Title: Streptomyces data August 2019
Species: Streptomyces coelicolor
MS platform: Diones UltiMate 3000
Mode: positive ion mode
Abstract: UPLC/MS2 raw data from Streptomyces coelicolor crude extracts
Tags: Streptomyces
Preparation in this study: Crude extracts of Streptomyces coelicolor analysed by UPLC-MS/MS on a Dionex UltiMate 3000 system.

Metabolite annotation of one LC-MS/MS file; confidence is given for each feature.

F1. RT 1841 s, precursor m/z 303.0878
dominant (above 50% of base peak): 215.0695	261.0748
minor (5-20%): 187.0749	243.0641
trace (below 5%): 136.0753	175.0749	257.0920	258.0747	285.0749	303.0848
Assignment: Likely formula C16H14O6 ([M+H]+, ion C16H15O6+). Estimated probability 0.97.
Peaks:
- 187.0749: C12H11O2+
- 215.0695: C13H11O3+ (loss of C3H4O3)
- 243.0641: C14H11O4+ (loss of C2H4O2)
- 261.0748: C14H13O5+ (loss of C2H2O)
- 285.0749: C16H13O5+ (loss of H2O)
- 303.0848: precursor

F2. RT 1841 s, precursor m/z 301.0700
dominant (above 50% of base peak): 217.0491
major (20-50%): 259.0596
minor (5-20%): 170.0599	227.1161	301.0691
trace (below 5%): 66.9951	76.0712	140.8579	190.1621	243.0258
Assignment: Ion formula C16H13O6+; adduct and structure open. Estimated probability 1.00.
Peaks:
- 217.0491: C12H9O4+ (loss of C4H4O2)
- 259.0596: C14H11O5+ (loss of C2H2O)
- 301.0691: precursor

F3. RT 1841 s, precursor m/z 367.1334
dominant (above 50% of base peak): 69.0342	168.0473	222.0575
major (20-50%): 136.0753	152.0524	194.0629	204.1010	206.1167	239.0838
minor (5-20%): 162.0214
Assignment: Likely formula C17H22N2O5S ([M+H]+, ion C17H23N2O5S+). Likely class: Carboxylic acids and derivatives. Estimated probability 0.90.
Peaks:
- 69.0342: C4H5O+
- 136.0753: C8H10NO+
- 152.0524: C8H10NS+
- 162.0214: C5H8NO3S+
- 168.0473: C8H10NOS+
- 194.0629: C10H12NOS+
- 204.1010: C12H14NO2+
- 206.1167: C12H16NO2+
- 222.0575: C11H12NO2S+
- 239.0838: C11H15N2O2S+

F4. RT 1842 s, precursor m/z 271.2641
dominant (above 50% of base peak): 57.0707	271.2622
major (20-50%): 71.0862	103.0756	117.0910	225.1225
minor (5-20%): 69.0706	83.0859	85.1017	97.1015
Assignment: Likely formula C17H34O2 ([M+H]+, ion C17H35O2+). Estimated probability 0.96.
Possible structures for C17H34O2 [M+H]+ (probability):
- 0.37 Methyl hexadecanoate, CCCCCCCCCCCCCCCC(=O)OC
- 0.63 other
Peaks:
- 57.0707: C4H9+
- 69.0706: C5H9+
- 71.0862: C5H11+
- 83.0859: C6H11+
- 85.1017: C6H13+
- 97.1015: C7H13+
- 103.0756: C5H11O2+
- 117.0910: C6H13O2+
- 271.2622: precursor

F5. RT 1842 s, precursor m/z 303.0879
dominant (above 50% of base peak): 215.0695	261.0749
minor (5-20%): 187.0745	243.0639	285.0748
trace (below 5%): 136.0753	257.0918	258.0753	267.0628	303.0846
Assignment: Likely formula C16H14O6 ([M+H]+, ion C16H15O6+). Estimated probability 0.97.
Peaks:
- 187.0745: C12H11O2+
- 215.0695: C13H11O3+ (loss of C3H4O3)
- 243.0639: C14H11O4+ (loss of C2H4O2)
- 261.0749: C14H13O5+ (loss of C2H2O)
- 285.0748: C16H13O5+ (loss of H2O)
- 303.0846: precursor

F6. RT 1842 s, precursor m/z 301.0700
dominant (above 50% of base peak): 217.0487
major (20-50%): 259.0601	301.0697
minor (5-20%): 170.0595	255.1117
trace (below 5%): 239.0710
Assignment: Ion formula C16H13O6+; adduct and structure open. Estimated probability 0.99.
Peaks:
- 217.0487: C12H9O4+ (loss of C4H4O2)
- 259.0601: C14H11O5+ (loss of C2H2O)
- 301.0697: precursor

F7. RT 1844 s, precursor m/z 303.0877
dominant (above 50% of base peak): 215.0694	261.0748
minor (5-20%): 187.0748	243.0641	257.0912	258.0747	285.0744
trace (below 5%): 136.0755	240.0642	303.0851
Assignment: Likely formula C16H14O6 ([M+H]+, ion C16H15O6+). Estimated probability 0.96.
Peaks:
- 187.0748: C12H11O2+
- 215.0694: C13H11O3+ (loss of C3H4O3)
- 243.0641: C14H11O4+ (loss of C2H4O2)
- 261.0748: C14H13O5+ (loss of C2H2O)
- 285.0744: C16H13O5+ (loss of H2O)
- 303.0851: precursor

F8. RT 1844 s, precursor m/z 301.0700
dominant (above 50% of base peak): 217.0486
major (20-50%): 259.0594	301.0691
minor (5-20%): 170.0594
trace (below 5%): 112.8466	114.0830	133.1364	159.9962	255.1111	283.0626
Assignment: Ion formula C16H13O6+; adduct and structure open. Estimated probability 1.00.
Peaks:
- 217.0486: C12H9O4+ (loss of C4H4O2)
- 259.0594: C14H11O5+ (loss of C2H2O)
- 301.0691: precursor

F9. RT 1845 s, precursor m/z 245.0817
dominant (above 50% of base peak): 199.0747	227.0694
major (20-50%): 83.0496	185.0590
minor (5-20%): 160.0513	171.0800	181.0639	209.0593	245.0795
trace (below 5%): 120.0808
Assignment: Likely formula C14H12O4 ([M+H]+, ion C14H13O4+). Estimated probability 0.85.
Peaks:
- 83.0496: C5H7O+
- 171.0800: C12H11O+ (loss of C2H2O3)
- 181.0639: C13H9O+ (loss of CH2O2 + H2O)
- 185.0590: C12H9O2+ (loss of C2H4O2)
- 199.0747: C13H11O2+ (loss of CH2O2)
- 209.0593: C14H9O2+ (loss of 2 H2O)
- 227.0694: C14H11O3+ (loss of H2O)
- 245.0795: precursor

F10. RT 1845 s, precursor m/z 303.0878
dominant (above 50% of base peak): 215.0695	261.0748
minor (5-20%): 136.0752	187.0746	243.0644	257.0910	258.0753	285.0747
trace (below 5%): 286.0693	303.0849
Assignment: Likely formula C16H14O6 ([M+H]+, ion C16H15O6+). Estimated probability 0.95.
Peaks:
- 187.0746: C12H11O2+
- 215.0695: C13H11O3+ (loss of C3H4O3)
- 243.0644: C14H11O4+ (loss of C2H4O2)
- 261.0748: C14H13O5+ (loss of C2H2O)
- 285.0747: C16H13O5+ (loss of H2O)
- 303.0849: precursor

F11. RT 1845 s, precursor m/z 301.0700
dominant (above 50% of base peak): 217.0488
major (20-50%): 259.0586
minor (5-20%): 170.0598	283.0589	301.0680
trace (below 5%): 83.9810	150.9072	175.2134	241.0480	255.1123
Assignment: Ion formula C16H13O6+; adduct and structure open. Estimated probability 1.00.
Peaks:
- 217.0488: C12H9O4+ (loss of C4H4O2)
- 259.0586: C14H11O5+ (loss of C2H2O)
- 283.0589: C16H11O5+ (loss of H2O)
- 301.0680: precursor

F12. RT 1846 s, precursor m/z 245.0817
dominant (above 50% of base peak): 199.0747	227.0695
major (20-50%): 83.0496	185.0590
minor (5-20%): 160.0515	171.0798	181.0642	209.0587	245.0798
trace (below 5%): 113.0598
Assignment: Ion formula C14H13O4+; adduct and structure open. Estimated probability 1.00.
Peaks:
- 83.0496: C5H7O+
- 171.0798: C12H11O+ (loss of C2H2O3)
- 181.0642: C13H9O+ (loss of CH2O2 + H2O)
- 185.0590: C12H9O2+ (loss of C2H4O2)
- 199.0747: C13H11O2+ (loss of CH2O2)
- 209.0587: C14H9O2+ (loss of 2 H2O)
- 227.0695: C14H11O3+ (loss of H2O)
- 245.0798: precursor

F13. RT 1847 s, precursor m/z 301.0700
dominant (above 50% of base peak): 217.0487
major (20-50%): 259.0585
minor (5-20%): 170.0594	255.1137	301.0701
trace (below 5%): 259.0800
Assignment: Ion formula C16H13O6+; adduct and structure open. Estimated probability 0.99.
Peaks:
- 217.0487: C12H9O4+ (loss of C4H4O2)
- 259.0585: C14H11O5+ (loss of C2H2O)
- 301.0701: precursor

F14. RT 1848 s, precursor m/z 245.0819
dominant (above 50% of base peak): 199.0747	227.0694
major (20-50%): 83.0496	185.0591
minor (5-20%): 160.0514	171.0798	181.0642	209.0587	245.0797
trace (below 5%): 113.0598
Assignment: Ion formula C14H13O4+; adduct and structure open. Estimated probability 1.00.
Peaks:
- 83.0496: C5H7O+
- 171.0798: C12H11O+ (loss of C2H2O3)
- 181.0642: C13H9O+ (loss of CH2O2 + H2O)
- 185.0591: C12H9O2+ (loss of C2H4O2)
- 199.0747: C13H11O2+ (loss of CH2O2)
- 209.0587: C14H9O2+ (loss of 2 H2O)
- 227.0694: C14H11O3+ (loss of H2O)
- 245.0797: precursor

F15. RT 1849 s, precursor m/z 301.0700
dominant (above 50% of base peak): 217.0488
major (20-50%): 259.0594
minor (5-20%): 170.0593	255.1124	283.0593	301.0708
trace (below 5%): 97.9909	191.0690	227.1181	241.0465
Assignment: Ion formula C16H13O6+; adduct and structure open. Estimated probability 1.00.
Peaks:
- 217.0488: C12H9O4+ (loss of C4H4O2)
- 259.0594: C14H11O5+ (loss of C2H2O)
- 283.0593: C16H11O5+ (loss of H2O)
- 301.0708: precursor

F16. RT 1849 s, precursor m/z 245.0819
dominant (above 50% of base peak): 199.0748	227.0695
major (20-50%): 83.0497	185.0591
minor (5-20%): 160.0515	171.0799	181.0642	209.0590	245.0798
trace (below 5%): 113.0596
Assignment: Ion formula C14H13O4+; adduct and structure open. Estimated probability 1.00.
Peaks:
- 83.0497: C5H7O+
- 171.0799: C12H11O+ (loss of C2H2O3)
- 181.0642: C13H9O+ (loss of CH2O2 + H2O)
- 185.0591: C12H9O2+ (loss of C2H4O2)
- 199.0748: C13H11O2+ (loss of CH2O2)
- 209.0590: C14H9O2+ (loss of 2 H2O)
- 227.0695: C14H11O3+ (loss of H2O)
- 245.0798: precursor

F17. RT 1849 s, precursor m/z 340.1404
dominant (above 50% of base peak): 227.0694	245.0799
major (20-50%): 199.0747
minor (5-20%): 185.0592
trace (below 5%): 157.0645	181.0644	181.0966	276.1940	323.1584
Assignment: Likely formula C16H18O7 ([M+NH4]+, ion C16H22NO7+). Estimated probability 0.99.
Peaks:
- 185.0592: C12H9O2+
- 199.0747: C13H11O2+
- 227.0694: C14H11O3+
- 245.0799: C14H13O4+ (loss of C2H9NO3)

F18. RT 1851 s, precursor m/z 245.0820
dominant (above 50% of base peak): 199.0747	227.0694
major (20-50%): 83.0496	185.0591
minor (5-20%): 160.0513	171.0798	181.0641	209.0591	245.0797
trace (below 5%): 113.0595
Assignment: Ion formula C14H13O4+; adduct and structure open. Estimated probability 1.00.
Peaks:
- 83.0496: C5H7O+
- 171.0798: C12H11O+ (loss of C2H2O3)
- 181.0641: C13H9O+ (loss of CH2O2 + H2O)
- 185.0591: C12H9O2+ (loss of C2H4O2)
- 199.0747: C13H11O2+ (loss of CH2O2)
- 209.0591: C14H9O2+ (loss of 2 H2O)
- 227.0694: C14H11O3+ (loss of H2O)
- 245.0797: precursor

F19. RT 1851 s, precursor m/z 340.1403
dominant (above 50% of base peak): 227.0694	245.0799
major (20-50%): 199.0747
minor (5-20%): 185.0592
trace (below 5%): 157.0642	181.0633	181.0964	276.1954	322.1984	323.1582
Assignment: Likely formula C16H18O7 ([M+NH4]+, ion C16H22NO7+). Estimated probability 0.99.
Peaks:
- 185.0592: C12H9O2+
- 199.0747: C13H11O2+
- 227.0694: C14H11O3+
- 245.0799: C14H13O4+ (loss of C2H9NO3)

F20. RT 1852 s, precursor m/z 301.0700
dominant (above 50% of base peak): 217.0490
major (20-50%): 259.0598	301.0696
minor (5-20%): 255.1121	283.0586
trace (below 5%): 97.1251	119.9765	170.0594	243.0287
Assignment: Ion formula C16H13O6+; adduct and structure open. Estimated probability 1.00.
Peaks:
- 217.0490: C12H9O4+ (loss of C4H4O2)
- 259.0598: C14H11O5+ (loss of C2H2O)
- 283.0586: C16H11O5+ (loss of H2O)
- 301.0696: precursor

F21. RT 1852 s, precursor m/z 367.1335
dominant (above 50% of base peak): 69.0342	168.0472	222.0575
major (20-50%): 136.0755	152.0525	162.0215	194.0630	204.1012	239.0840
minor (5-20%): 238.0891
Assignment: Likely formula C17H22N2O5S ([M+H]+, ion C17H23N2O5S+). Likely class: Carboxylic acids and derivatives. Estimated probability 0.90.
Peaks:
- 69.0342: C4H5O+
- 136.0755: C8H10NO+
- 152.0525: C8H10NS+
- 162.0215: C5H8NO3S+
- 168.0472: C8H10NOS+
- 194.0630: C10H12NOS+
- 204.1012: C12H14NO2+
- 222.0575: C11H12NO2S+
- 238.0891: C12H16NO2S+
- 239.0840: C11H15N2O2S+

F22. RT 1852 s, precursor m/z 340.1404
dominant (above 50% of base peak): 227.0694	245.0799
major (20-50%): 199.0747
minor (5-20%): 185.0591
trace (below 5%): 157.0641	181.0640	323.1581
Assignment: Likely formula C16H18O7 ([M+NH4]+, ion C16H22NO7+). Estimated probability 0.99.
Peaks:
- 185.0591: C12H9O2+
- 199.0747: C13H11O2+
- 227.0694: C14H11O3+
- 245.0799: C14H13O4+ (loss of C2H9NO3)

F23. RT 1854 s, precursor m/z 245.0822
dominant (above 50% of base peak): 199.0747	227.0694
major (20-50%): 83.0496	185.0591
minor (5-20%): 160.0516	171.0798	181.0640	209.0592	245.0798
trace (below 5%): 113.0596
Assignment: Ion formula C14H13O4+; adduct and structure open. Estimated probability 1.00.
Peaks:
- 83.0496: C5H7O+
- 113.0596: C6H9O2+
- 171.0798: C12H11O+ (loss of C2H2O3)
- 181.0640: C13H9O+ (loss of CH2O2 + H2O)
- 185.0591: C12H9O2+ (loss of C2H4O2)
- 199.0747: C13H11O2+ (loss of CH2O2)
- 209.0592: C14H9O2+ (loss of 2 H2O)
- 227.0694: C14H11O3+ (loss of H2O)
- 245.0798: precursor

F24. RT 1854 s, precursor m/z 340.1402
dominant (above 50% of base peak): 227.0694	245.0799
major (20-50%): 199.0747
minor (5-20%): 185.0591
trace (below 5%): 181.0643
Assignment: Likely formula C16H18O7 ([M+NH4]+, ion C16H22NO7+). Estimated probability 0.99.
Peaks:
- 185.0591: C12H9O2+
- 199.0747: C13H11O2+
- 227.0694: C14H11O3+
- 245.0799: C14H13O4+ (loss of C2H9NO3)

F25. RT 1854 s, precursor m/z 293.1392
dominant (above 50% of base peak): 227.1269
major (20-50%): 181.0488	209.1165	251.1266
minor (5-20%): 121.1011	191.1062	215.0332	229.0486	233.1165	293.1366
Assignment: Likely formula C16H20O5 ([M+H]+, ion C16H21O5+). Estimated probability 0.87.
Peaks:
- 121.1011: C9H13+
- 181.0488: C9H9O4+
- 191.1062: C12H15O2+
- 209.1165: C12H17O3+ (loss of C4H4O2)
- 227.1269: C12H19O4+ (loss of C4H2O)
- 233.1165: C14H17O3+ (loss of C2H4O2)
- 251.1266: C14H19O4+ (loss of C2H2O)
- 293.1366: precursor

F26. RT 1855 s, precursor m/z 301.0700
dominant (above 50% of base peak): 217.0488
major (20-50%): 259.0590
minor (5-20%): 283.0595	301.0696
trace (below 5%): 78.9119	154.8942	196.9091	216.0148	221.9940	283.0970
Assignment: Ion formula C16H13O6+; adduct and structure open. Estimated probability 1.00.
Peaks:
- 217.0488: C12H9O4+ (loss of C4H4O2)
- 259.0590: C14H11O5+ (loss of C2H2O)
- 283.0595: C16H11O5+ (loss of H2O)
- 301.0696: precursor

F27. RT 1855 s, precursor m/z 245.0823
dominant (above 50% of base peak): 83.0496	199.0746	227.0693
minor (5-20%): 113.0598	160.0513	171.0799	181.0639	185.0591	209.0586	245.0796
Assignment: Ion formula C14H13O4+; adduct and structure open. Estimated probability 1.00.
Peaks:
- 83.0496: C5H7O+
- 113.0598: C6H9O2+
- 171.0799: C12H11O+ (loss of C2H2O3)
- 181.0639: C13H9O+ (loss of CH2O2 + H2O)
- 185.0591: C12H9O2+ (loss of C2H4O2)
- 199.0746: C13H11O2+ (loss of CH2O2)
- 209.0586: C14H9O2+ (loss of 2 H2O)
- 227.0693: C14H11O3+ (loss of H2O)
- 245.0796: precursor

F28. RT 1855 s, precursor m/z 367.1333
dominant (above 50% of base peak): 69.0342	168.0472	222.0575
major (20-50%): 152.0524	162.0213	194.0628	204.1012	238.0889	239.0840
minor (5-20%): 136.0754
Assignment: Likely formula C17H22N2O5S ([M+H]+, ion C17H23N2O5S+). Estimated probability 0.90.
Peaks:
- 69.0342: C4H5O+
- 136.0754: C8H10NO+
- 152.0524: C8H10NS+
- 162.0213: C5H8NO3S+
- 168.0472: C8H10NOS+
- 194.0628: C10H12NOS+
- 204.1012: C12H14NO2+
- 222.0575: C11H12NO2S+
- 238.0889: C12H16NO2S+
- 239.0840: C11H15N2O2S+

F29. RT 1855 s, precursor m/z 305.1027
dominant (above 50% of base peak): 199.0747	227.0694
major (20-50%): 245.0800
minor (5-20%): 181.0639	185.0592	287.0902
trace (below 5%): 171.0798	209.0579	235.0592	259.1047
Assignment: Likely formula C16H16O6 ([M+H]+, ion C16H17O6+). Estimated probability 0.86.
Peaks:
- 181.0639: C13H9O+
- 185.0592: C12H9O2+
- 199.0747: C13H11O2+
- 227.0694: C14H11O3+ (loss of C2H6O3)
- 245.0800: C14H13O4+ (loss of C2H4O2)
- 287.0902: C16H15O5+ (loss of H2O)

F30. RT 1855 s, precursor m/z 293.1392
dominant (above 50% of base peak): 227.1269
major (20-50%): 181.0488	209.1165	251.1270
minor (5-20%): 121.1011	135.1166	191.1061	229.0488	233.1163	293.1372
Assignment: Likely formula C16H20O5 ([M+H]+, ion C16H21O5+). Estimated probability 0.87.
Peaks:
- 121.1011: C9H13+
- 135.1166: C10H15+
- 181.0488: C9H9O4+
- 191.1061: C12H15O2+
- 209.1165: C12H17O3+ (loss of C4H4O2)
- 227.1269: C12H19O4+ (loss of C4H2O)
- 233.1163: C14H17O3+ (loss of C2H4O2)
- 251.1270: C14H19O4+ (loss of C2H2O)
- 293.1372: precursor

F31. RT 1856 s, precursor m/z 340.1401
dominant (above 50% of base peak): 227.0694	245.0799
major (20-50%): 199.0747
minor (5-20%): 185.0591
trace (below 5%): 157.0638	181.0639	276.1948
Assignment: Likely formula C16H18O7 ([M+NH4]+, ion C16H22NO7+). Estimated probability 0.99.
Peaks:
- 185.0591: C12H9O2+
- 199.0747: C13H11O2+
- 227.0694: C14H11O3+
- 245.0799: C14H13O4+ (loss of C2H9NO3)

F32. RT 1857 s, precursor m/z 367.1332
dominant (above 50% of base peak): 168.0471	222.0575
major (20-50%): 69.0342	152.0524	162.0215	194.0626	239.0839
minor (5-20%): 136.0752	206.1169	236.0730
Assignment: Likely formula C17H22N2O5S ([M+H]+, ion C17H23N2O5S+). Estimated probability 0.91.
Peaks:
- 69.0342: C4H5O+
- 136.0752: C8H10NO+
- 152.0524: C8H10NS+
- 162.0215: C5H8NO3S+
- 168.0471: C8H10NOS+
- 194.0626: C10H12NOS+
- 206.1169: C12H16NO2+
- 222.0575: C11H12NO2S+
- 236.0730: C12H14NO2S+
- 239.0839: C11H15N2O2S+

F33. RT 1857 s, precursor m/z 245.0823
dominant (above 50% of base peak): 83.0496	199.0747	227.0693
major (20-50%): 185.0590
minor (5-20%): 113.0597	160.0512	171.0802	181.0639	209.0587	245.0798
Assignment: Ion formula C14H13O4+; adduct and structure open. Estimated probability 0.98.
Peaks:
- 83.0496: C5H7O+
- 113.0597: C6H9O2+
- 171.0802: C12H11O+ (loss of C2H2O3)
- 181.0639: C13H9O+ (loss of CH2O2 + H2O)
- 185.0590: C12H9O2+ (loss of C2H4O2)
- 199.0747: C13H11O2+ (loss of CH2O2)
- 209.0587: C14H9O2+ (loss of 2 H2O)
- 227.0693: C14H11O3+ (loss of H2O)
- 245.0798: precursor

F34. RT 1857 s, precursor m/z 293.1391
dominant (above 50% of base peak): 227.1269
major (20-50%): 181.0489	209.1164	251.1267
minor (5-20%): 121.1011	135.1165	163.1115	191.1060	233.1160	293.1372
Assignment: Likely formula C16H20O5 ([M+H]+, ion C16H21O5+). Estimated probability 0.88.
Peaks:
- 121.1011: C9H13+
- 135.1165: C10H15+
- 163.1115: C11H15O+
- 181.0489: C9H9O4+
- 191.1060: C12H15O2+
- 209.1164: C12H17O3+ (loss of C4H4O2)
- 227.1269: C12H19O4+ (loss of C4H2O)
- 233.1160: C14H17O3+ (loss of C2H4O2)
- 251.1267: C14H19O4+ (loss of C2H2O)
- 293.1372: precursor

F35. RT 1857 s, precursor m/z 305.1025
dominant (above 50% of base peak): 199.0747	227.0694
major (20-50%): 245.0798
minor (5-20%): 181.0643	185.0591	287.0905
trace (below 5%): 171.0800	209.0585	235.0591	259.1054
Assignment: Likely formula C16H16O6 ([M+H]+, ion C16H17O6+). Estimated probability 0.85.
Peaks:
- 181.0643: C13H9O+
- 185.0591: C12H9O2+
- 199.0747: C13H11O2+
- 227.0694: C14H11O3+ (loss of C2H6O3)
- 235.0591: C12H11O5+ (loss of C4H6O)
- 245.0798: C14H13O4+ (loss of C2H4O2)
- 287.0905: C16H15O5+ (loss of H2O)

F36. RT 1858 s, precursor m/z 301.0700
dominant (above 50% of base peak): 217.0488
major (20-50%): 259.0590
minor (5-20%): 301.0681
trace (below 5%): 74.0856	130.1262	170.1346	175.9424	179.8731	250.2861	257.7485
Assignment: Ion formula C16H13O6+; adduct and structure open. Estimated probability 0.92.
Peaks:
- 217.0488: C12H9O4+ (loss of C4H4O2)
- 259.0590: C14H11O5+ (loss of C2H2O)
- 301.0681: precursor

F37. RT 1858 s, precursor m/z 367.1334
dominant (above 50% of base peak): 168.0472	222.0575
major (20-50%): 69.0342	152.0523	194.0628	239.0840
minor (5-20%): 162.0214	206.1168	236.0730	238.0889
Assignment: Likely formula C17H22N2O5S ([M+H]+, ion C17H23N2O5S+). Estimated probability 0.91.
Peaks:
- 69.0342: C4H5O+
- 152.0523: C8H10NS+
- 162.0214: C5H8NO3S+
- 168.0472: C8H10NOS+
- 194.0628: C10H12NOS+
- 206.1168: C12H16NO2+
- 222.0575: C11H12NO2S+
- 236.0730: C12H14NO2S+
- 238.0889: C12H16NO2S+
- 239.0840: C11H15N2O2S+

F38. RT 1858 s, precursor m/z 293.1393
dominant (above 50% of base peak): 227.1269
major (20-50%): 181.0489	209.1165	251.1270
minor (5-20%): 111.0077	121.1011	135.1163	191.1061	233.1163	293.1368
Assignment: Likely formula C16H20O5 ([M+H]+, ion C16H21O5+). Estimated probability 0.88.
Peaks:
- 111.0077: C5H3O3+
- 121.1011: C9H13+
- 135.1163: C10H15+
- 181.0489: C9H9O4+
- 191.1061: C12H15O2+
- 209.1165: C12H17O3+ (loss of C4H4O2)
- 227.1269: C12H19O4+ (loss of C4H2O)
- 233.1163: C14H17O3+ (loss of C2H4O2)
- 251.1270: C14H19O4+ (loss of C2H2O)
- 293.1368: precursor
